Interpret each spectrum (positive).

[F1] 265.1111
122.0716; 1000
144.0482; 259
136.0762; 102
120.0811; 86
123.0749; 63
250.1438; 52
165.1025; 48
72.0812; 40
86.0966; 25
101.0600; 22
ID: Ion formula C12H17N4OS+; adduct and structure open. Estimated probability 1.00. Retention 1.0 min.

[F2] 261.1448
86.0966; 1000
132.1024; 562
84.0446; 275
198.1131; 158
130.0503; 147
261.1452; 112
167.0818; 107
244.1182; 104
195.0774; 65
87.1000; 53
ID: Losses: H3N (ammonia) to 244.1182, C5H7NO3 (pyroglutamic acid) to 132.1024. Diagnostic: 86.0966 leucine/isoleucine immonium. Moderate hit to gamma-Glutamylleucine, CC(C)CC(NC(=O)CCC(N)C(=O)O)C(=O)O; C11H20N2O5 as [M+H]+. The formula is firmer than the structure. Retention 1.0 min.

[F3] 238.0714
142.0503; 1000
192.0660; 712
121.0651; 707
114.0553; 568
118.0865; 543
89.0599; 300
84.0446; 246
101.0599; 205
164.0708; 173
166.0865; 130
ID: Ion formula C11H12NO5+; adduct and structure open. Likely class: Carboxylic acids and derivatives. Estimated probability 0.99. Retention 1.0 min.

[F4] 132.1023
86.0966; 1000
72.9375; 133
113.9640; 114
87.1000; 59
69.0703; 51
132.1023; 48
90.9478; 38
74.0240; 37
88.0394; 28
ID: Assigned ions: 86.0966 C5H12N+, 69.0703 C5H9+. C6H14NO2+; most likely C6H13NO2 as [M+H]+. No structure assigned. Estimated probability 0.99. Retention 1.0 min.
Ranked candidates for C6H13NO2 [M+H]+: Leucine, CC(C)CC(N)C(=O)O: 0.17 | Isoleucine, CCC(C)C(N)C(=O)O: 0.12 | Norleucine, CCCCC(N)C(=O)O: 0.05 | something else: 0.66

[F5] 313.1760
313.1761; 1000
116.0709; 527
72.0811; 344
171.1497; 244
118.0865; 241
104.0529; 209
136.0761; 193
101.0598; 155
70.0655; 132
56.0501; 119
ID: Ion formula C15H25N2O5+; adduct and structure open. Another ion of the same compound would help confirm this. Estimated probability 0.91. Retention 1.0 min.

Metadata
Species: Homo sapiens
Mass spectrometer: Q Exactive
Study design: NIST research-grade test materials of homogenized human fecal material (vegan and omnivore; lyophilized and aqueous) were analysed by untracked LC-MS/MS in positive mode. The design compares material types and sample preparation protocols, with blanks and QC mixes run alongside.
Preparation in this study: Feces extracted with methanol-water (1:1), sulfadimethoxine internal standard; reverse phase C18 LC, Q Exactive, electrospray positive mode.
Run details: extract: methanol-water (1:1); method: Q Exactive, C18 reverse phase, positive mode; material form: aqueous; treatment: vegan diet; material: feces
Project: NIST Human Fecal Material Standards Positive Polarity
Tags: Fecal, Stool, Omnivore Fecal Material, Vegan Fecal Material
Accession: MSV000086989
